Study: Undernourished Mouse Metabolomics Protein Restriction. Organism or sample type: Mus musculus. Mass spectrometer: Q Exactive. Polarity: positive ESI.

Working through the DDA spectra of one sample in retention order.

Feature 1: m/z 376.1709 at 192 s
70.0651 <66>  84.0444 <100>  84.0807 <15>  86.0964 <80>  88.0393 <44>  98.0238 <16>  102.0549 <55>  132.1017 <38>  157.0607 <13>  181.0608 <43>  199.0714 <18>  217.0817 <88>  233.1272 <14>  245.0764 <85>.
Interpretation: Likely formula C15H25N3O8 ([M+H]+, ion C15H26N3O8+). Class: Polypeptides.
Candidates for C15H25N3O8 [M+H]+, with the chance of each: 10% Asp-Glu-Leu, CC(C)CC(NC(=O)C(CCC(=O)O)NC(=O)C(N)CC(=O)O)C(=O)O; 7% Asp-Glu-Ile, CCC(C)C(NC(=O)C(CCC(=O)O)NC(=O)C(N)CC(=O)O)C(=O)O; 4% Glu-Asp-Ile, CCC(C)C(NC(=O)C(CC(=O)O)NC(=O)C(N)CCC(=O)O)C(=O)O; 79% something else
Assigned peaks: m/z 70.0651 C4H8N+; m/z 84.0444 C4H6NO+; m/z 84.0807 C5H10N+; m/z 86.0964 C5H12N+; m/z 88.0393 C3H6NO2+; m/z 98.0238 C4H4NO2+; m/z 102.0549 C4H8NO2+; m/z 132.1017 C6H14NO2+; m/z 157.0607 C6H9N2O3+; m/z 181.0608 C8H9N2O3+; m/z 199.0714 C8H11N2O4+; m/z 217.0817 C8H13N2O5+; m/z 245.0764 C9H13N2O6+

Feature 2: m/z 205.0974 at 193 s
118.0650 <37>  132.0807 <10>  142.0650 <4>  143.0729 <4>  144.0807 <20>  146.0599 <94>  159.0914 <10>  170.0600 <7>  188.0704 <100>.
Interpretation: Putatively Tryptophan (C11H12N2O2, [M+H]+): NC(Cc1c[nH]c2ccccc12)C(=O)O No standard was run, so an isomer is possible. Compound class: Indoles and derivatives.
Assigned peaks: m/z 118.0650 C8H8N+ (piece *c1c[nH]c2ccccc12); m/z 132.0807 C9H10N+ (piece *Cc1c[nH]c2ccccc12); m/z 142.0650 C10H8N+ loss of CH5NO2; m/z 144.0807 C10H10N+ loss of CH3NO2; m/z 146.0599 C9H8NO+ loss of C2H5NO; m/z 159.0914 C10H11N2+ tryptophan immonium; m/z 170.0600 C11H8NO+ loss of H2O + NH3; m/z 188.0704 C11H10NO2+ loss of NH3

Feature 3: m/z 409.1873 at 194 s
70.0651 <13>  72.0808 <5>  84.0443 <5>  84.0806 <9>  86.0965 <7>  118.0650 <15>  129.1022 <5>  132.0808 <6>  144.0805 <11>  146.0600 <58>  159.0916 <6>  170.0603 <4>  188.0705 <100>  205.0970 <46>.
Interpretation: Ion formula C22H25N4O4+; adduct and structure open. Class: Indoles and derivatives.
Candidates for C11H12N2O2 [2M+H]+, with the chance of each: 30% Tryptophan, NC(Cc1c[nH]c2ccccc12)C(=O)O; 70% something else
Assigned peaks: m/z 70.0651 C4H8N+; m/z 72.0808 C4H10N+; m/z 84.0443 C4H6NO+; m/z 84.0806 C5H10N+; m/z 86.0965 C5H12N+; m/z 118.0650 C8H8N+; m/z 129.1022 C6H13N2O+; m/z 132.0808 C9H10N+; m/z 144.0805 C10H10N+; m/z 146.0600 C9H8NO+; m/z 159.0916 C10H11N2+; m/z 170.0603 C11H8NO+; m/z 188.0705 C11H10NO2+; m/z 205.0970 C11H13N2O2+

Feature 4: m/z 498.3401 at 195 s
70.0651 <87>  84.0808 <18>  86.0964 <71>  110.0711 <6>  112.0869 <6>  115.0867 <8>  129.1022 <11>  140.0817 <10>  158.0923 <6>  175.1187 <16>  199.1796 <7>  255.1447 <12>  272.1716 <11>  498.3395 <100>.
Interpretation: Ion formula C23H44N7O5+; adduct and structure open. Class: Polypeptides.
Assigned peaks: m/z 70.0651 C4H8N+; m/z 84.0808 C5H10N+; m/z 86.0964 C5H12N+; m/z 110.0711 C5H8N3+; m/z 112.0869 C5H10N3+; m/z 115.0867 C5H11N2O+; m/z 129.1022 C6H13N2O+; m/z 140.0817 C6H10N3O+; m/z 158.0923 C6H12N3O2+; m/z 175.1187 C6H15N4O2+; m/z 199.1796 C11H23N2O+; m/z 255.1447 C11H19N4O3+; m/z 272.1716 C11H22N5O3+; m/z 498.3395 C23H44N7O5+ precursor

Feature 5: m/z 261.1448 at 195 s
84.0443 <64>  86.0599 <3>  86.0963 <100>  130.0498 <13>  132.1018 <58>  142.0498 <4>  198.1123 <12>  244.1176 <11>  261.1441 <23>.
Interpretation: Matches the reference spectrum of gamma-Glutamylleucine. Formula C11H20N2O5, ion [M+H]+, structure CC(C)CC(N=C(O)CCC(N)C(=O)O)C(=O)O. Isomers are not excluded. (Organic acids and derivatives > Carboxylic acids and derivatives).
Assigned peaks: m/z 84.0443 C4H6NO+; m/z 86.0599 C4H8NO+; m/z 86.0963 C5H12N+; m/z 130.0498 C5H8NO3+; m/z 132.1018 C6H14NO2+; m/z 142.0498 C6H8NO3+; m/z 198.1123 C10H16NO3+ loss of CH5NO2; m/z 244.1176 C11H18NO5+ loss of NH3; m/z 261.1441 C11H21N2O5+ precursor

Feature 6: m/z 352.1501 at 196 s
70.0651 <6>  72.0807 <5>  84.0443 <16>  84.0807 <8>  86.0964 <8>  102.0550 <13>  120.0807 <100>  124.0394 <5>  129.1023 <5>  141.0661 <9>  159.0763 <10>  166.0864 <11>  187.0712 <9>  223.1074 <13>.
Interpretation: Likely formula C16H21N3O6 ([M+H]+, ion C16H22N3O6+). Class: Carboxylic acids and derivatives.
Candidates for C16H21N3O6 [M+H]+, with the chance of each: 30% Gly-Glu-Phe, NCC(=O)NC(CCC(=O)O)C(=O)NC(Cc1ccccc1)C(=O)O; 8% Glu-Gly-Phe, NC(CCC(=O)O)C(=O)NCC(=O)NC(Cc1ccccc1)C(=O)O; 62% something else
Assigned peaks: m/z 70.0651 C4H8N+; m/z 72.0807 C4H10N+; m/z 84.0443 C4H6NO+; m/z 84.0807 C5H10N+; m/z 86.0964 C5H12N+; m/z 102.0550 C4H8NO2+; m/z 120.0807 C8H10N+; m/z 124.0394 C6H6NO2+; m/z 129.1023 C6H13N2O+; m/z 141.0661 C6H9N2O2+; m/z 159.0763 C6H11N2O3+; m/z 166.0864 C9H12NO2+; m/z 187.0712 C7H11N2O4+; m/z 223.1074 C11H15N2O3+

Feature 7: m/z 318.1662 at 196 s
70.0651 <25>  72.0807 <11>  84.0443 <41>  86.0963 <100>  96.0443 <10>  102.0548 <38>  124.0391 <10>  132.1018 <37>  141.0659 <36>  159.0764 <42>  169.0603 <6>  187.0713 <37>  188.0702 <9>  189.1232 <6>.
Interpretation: Likely formula C13H23N3O6 ([M+H]+, ion C13H24N3O6+). Class: Carboxylic acids and derivatives.
Candidates for C13H23N3O6 [M+H]+, with the chance of each: 16% Glu-Gly-Leu, CC(C)CC(NC(=O)CNC(=O)C(N)CCC(=O)O)C(=O)O; 8% Glu-Gly-Ile, CCC(C)C(NC(=O)CNC(=O)C(N)CCC(=O)O)C(=O)O; 76% something else
Assigned peaks: m/z 70.0651 C4H8N+; m/z 72.0807 C4H10N+; m/z 84.0443 C4H6NO+; m/z 86.0963 C5H12N+; m/z 96.0443 C5H6NO+; m/z 102.0548 C4H8NO2+; m/z 124.0391 C6H6NO2+; m/z 132.1018 C6H14NO2+; m/z 141.0659 C6H9N2O2+; m/z 159.0764 C6H11N2O3+; m/z 169.0603 C7H9N2O3+; m/z 187.0713 C7H11N2O4+; m/z 188.0702 C11H10NO2+; m/z 189.1232 C8H17N2O3+

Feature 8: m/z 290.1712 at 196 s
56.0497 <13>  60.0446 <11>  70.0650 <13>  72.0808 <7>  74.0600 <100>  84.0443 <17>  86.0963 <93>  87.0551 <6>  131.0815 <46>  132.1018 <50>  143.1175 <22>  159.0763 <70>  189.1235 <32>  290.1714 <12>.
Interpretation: Likely formula C12H23N3O5 ([M+H]+, ion C12H24N3O5+). Class: Carboxylic acids and derivatives.
Candidates for C12H23N3O5 [M+H]+, with the chance of each: 29% Thr-Gly-Leu, CC(C)CC(NC(=O)CNC(=O)C(N)C(C)O)C(=O)O; 13% Thr-Gly-Ile, CCC(C)C(NC(=O)CNC(=O)C(N)C(C)O)C(=O)O; 58% something else
Assigned peaks: m/z 56.0497 C3H6N+; m/z 60.0446 C2H6NO+; m/z 70.0650 C4H8N+; m/z 72.0808 C4H10N+; m/z 74.0600 C3H8NO+; m/z 84.0443 C4H6NO+; m/z 86.0963 C5H12N+; m/z 87.0551 C3H7N2O+; m/z 131.0815 C5H11N2O2+; m/z 132.1018 C6H14NO2+; m/z 143.1175 C7H15N2O+; m/z 159.0763 C6H11N2O3+; m/z 189.1235 C8H17N2O3+; m/z 290.1714 C12H24N3O5+ precursor

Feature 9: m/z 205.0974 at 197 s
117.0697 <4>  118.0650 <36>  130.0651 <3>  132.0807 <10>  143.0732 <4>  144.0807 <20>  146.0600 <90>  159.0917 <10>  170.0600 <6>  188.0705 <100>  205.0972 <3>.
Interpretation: C11H12N2O2, seen as [M+H]+. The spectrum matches Tryptophan, NC(Cc1c[nH]c2ccccc12)C(=O)O (MSI level 2). Class: Organoheterocyclic compounds / Indoles and derivatives.
Assigned peaks: m/z 117.0697 C9H9+ loss of C2H4N2O2; m/z 118.0650 C8H8N+ (piece *c1c[nH]c2ccccc12); m/z 130.0651 C9H8N+ indolylmethyl (quinolinium); m/z 132.0807 C9H10N+ (piece *Cc1c[nH]c2ccccc12); m/z 144.0807 C10H10N+ loss of CH3NO2; m/z 146.0600 C9H8NO+ loss of C2H5NO; m/z 159.0917 C10H11N2+ tryptophan immonium; m/z 170.0600 C11H8NO+ loss of H2O + NH3; m/z 188.0705 C11H10NO2+ loss of NH3; m/z 205.0972 C11H13N2O2+ precursor

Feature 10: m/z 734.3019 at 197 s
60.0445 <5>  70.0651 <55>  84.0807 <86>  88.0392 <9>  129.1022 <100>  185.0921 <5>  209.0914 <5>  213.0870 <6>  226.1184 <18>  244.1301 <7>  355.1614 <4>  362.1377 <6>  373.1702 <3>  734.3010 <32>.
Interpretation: Ion formula C29H48N7O13S+; adduct and structure open. Class: Polypeptides.
Assigned peaks: m/z 60.0445 C2H6NO+; m/z 70.0651 C4H8N+; m/z 84.0807 C5H10N+; m/z 88.0392 C3H6NO2+; m/z 129.1022 C6H13N2O+; m/z 185.0921 C8H13N2O3+; m/z 209.0914 C10H13N2O3+; m/z 213.0870 C9H13N2O4+; m/z 226.1184 C10H16N3O3+; m/z 244.1301 C11H14N7+; m/z 355.1614 C15H23N4O6+; m/z 734.3010 C29H48N7O13S+ precursor

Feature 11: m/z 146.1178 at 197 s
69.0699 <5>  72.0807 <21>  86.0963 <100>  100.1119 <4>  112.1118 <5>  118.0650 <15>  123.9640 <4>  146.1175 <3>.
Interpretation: Ion formula C7H16NO2+; adduct and structure open. Class: Carboxylic acids and derivatives.
Assigned peaks: m/z 69.0699 C5H9+ loss of C2H7NO2; m/z 72.0807 C4H10N+ loss of C3H6O2; m/z 86.0963 C5H12N+ loss of C2H4O2; m/z 146.1175 C7H16NO2+ precursor

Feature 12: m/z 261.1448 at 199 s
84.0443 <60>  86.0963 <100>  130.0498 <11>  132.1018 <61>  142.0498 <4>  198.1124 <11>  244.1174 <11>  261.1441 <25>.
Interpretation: Putatively gamma-Glutamylleucine (C11H20N2O5, [M+H]+): CC(C)CC(N=C(O)CCC(N)C(=O)O)C(=O)O Stereochemistry is not determined. Class: Organic acids and derivatives / Carboxylic acids and derivatives.
Assigned peaks: m/z 84.0443 C4H6NO+; m/z 86.0963 C5H12N+; m/z 130.0498 C5H8NO3+; m/z 132.1018 C6H14NO2+; m/z 142.0498 C6H8NO3+; m/z 198.1124 C10H16NO3+ loss of CH5NO2; m/z 244.1174 C11H18NO5+ loss of NH3; m/z 261.1441 C11H21N2O5+ precursor

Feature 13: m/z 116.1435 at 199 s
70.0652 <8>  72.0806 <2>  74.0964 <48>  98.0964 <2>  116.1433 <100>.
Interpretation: Likely formula C7H17N ([M+H]+, ion C7H18N+). Class: Organonitrogen compounds.
Candidates for C7H17N [M+H]+, with the chance of each: 10% N,N-diethylpropan-2-amine, CCN(CC)C(C)C; 6% CCCN(CC)CC; 84% something else
Assigned peaks: m/z 72.0806 C4H10N+ loss of C3H8; m/z 74.0964 C4H12N+ loss of C3H6; m/z 116.1433 C7H18N+ precursor

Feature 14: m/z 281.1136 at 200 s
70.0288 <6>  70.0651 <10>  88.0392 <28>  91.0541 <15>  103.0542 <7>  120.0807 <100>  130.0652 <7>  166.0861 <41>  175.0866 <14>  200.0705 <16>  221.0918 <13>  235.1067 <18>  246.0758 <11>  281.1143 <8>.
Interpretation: [M+H]+, C13H16N2O5, C(C(=O)O)C(N)C(O)=NC(Cc1ccccc1)C(=O)O, Asp-Phe [level 2] Stereochemistry is not determined. (Carboxylic acids and derivatives).
Assigned peaks: m/z 70.0288 C3H4NO+; m/z 88.0392 C3H6NO2+; m/z 91.0541 C7H7+ benzyl/tropylium; m/z 103.0542 C8H7+; m/z 120.0807 C8H10N+ phenylalanine immonium; m/z 130.0652 C9H8N+; m/z 166.0861 C9H12NO2+; m/z 175.0866 C10H11N2O+; m/z 200.0705 C12H10NO2+ loss of CH7NO3; m/z 221.0918 C11H13N2O3+ (piece *C(N)C(O)=NC(Cc1ccccc1)C(=O)O); m/z 235.1067 C12H15N2O3+ loss of CH2O2; m/z 246.0758 C13H12NO4+ loss of H2O + NH3; m/z 281.1143 C13H17N2O5+ precursor

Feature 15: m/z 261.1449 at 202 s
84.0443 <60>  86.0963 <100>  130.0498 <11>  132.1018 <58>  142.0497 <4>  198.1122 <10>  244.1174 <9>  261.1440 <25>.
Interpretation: Level 2: gamma-Glutamylleucine | C11H20N2O5 | [M+H]+ | CC(C)CC(N=C(O)CCC(N)C(=O)O)C(=O)O Isomers are not excluded. (Organic acids and derivatives / Carboxylic acids and derivatives).
Assigned peaks: m/z 84.0443 C4H6NO+; m/z 86.0963 C5H12N+; m/z 130.0498 C5H8NO3+; m/z 132.1018 C6H14NO2+; m/z 142.0497 C6H8NO3+; m/z 198.1122 C10H16NO3+ loss of CH5NO2; m/z 244.1174 C11H18NO5+ loss of NH3; m/z 261.1440 C11H21N2O5+ precursor

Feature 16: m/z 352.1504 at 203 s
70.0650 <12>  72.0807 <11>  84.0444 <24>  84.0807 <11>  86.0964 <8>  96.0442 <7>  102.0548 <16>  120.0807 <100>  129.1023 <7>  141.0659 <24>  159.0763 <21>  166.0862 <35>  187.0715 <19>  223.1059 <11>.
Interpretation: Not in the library, but it fragments like Glu-Val-Phe (CC(C)C(NC(=O)C(N)CCC(=O)O)C(=O)NC(Cc1ccccc1)C(=O)O) offset by -42.0470 = -C3H6. 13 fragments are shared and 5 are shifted. Likely C16H21N3O6, observed as [M+H]+. The scaffold is a hypothesis.
Assigned peaks: m/z 70.0650 C4H8N+; m/z 72.0807 C4H10N+; m/z 84.0444 C4H6NO+; m/z 84.0807 C5H10N+; m/z 86.0964 C5H12N+; m/z 96.0442 C5H6NO+; m/z 102.0548 C4H8NO2+; m/z 120.0807 C8H10N+; m/z 129.1023 C6H13N2O+; m/z 141.0659 C6H9N2O2+; m/z 159.0763 C6H11N2O3+; m/z 166.0862 C9H12NO2+; m/z 187.0715 C7H11N2O4+

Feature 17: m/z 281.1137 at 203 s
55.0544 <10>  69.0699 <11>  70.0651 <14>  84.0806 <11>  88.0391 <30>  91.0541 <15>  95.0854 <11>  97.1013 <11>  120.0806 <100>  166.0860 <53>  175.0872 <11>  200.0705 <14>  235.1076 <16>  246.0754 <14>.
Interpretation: Level 3: C13H16N2O5 | [M+H]+ | Asp-Phe or isomer | NC(CC(=O)O)C(O)=NC(Cc1ccccc1)C(=O)O. Compound class: Organic acids and derivatives > Carboxylic acids and derivatives.
Assigned peaks: m/z 88.0391 C3H6NO2+; m/z 91.0541 C7H7+; m/z 120.0806 C8H10N+; m/z 166.0860 C9H12NO2+; m/z 175.0872 C10H11N2O+; m/z 200.0705 C12H10NO2+ loss of CH7NO3; m/z 235.1076 C12H15N2O3+ loss of CH2O2; m/z 246.0754 C13H12NO4+ loss of H2O + NH3

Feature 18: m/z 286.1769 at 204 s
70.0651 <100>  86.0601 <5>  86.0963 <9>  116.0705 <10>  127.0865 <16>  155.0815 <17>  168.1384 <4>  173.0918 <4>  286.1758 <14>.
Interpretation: Likely formula C13H23N3O4 ([M+H]+, ion C13H24N3O4+).
Candidates for C13H23N3O4 [M+H]+, with the chance of each: 16% Gly-Pro-Ile, CCC(C)C(NC(=O)C1CCCN1C(=O)CN)C(=O)O; 10% Gly-Pro-Leu, CC(C)CC(NC(=O)C1CCCN1C(=O)CN)C(=O)O; 74% something else
Assigned peaks: m/z 70.0651 C4H8N+; m/z 86.0601 C4H8NO+; m/z 86.0963 C5H12N+; m/z 116.0705 C5H10NO2+; m/z 127.0865 C6H11N2O+; m/z 155.0815 C7H11N2O2+; m/z 168.1384 C10H18NO+; m/z 173.0918 C7H13N2O3+; m/z 286.1758 C13H24N3O4+ precursor

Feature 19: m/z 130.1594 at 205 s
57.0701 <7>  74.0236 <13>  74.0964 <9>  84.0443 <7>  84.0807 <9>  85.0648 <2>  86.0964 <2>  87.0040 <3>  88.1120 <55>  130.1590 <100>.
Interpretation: Ion formula C8H20N+; adduct and structure open. Class: Organonitrogen compounds.
Assigned peaks: m/z 57.0701 C4H9+ loss of C4H11N; m/z 74.0964 C4H12N+ loss of C4H8; m/z 88.1120 C5H14N+ loss of C3H6; m/z 130.1590 C8H20N+ precursor

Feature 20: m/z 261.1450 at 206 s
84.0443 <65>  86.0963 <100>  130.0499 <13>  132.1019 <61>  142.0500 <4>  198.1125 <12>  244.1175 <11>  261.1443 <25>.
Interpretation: gamma-Glutamylleucine, C11H20N2O5, [M+H]+, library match (level 2). SMILES C(CC(C)C)(N=C(O)CCC(N)C(=O)O)C(=O)O Isomers are not excluded. Compound class: Carboxylic acids and derivatives.
Assigned peaks: m/z 84.0443 C4H6NO+; m/z 86.0963 C5H12N+; m/z 130.0499 C5H8NO3+; m/z 132.1019 C6H14NO2+; m/z 142.0500 C6H8NO3+; m/z 198.1125 C10H16NO3+ loss of CH5NO2; m/z 244.1175 C11H18NO5+ loss of NH3; m/z 261.1443 C11H21N2O5+ precursor
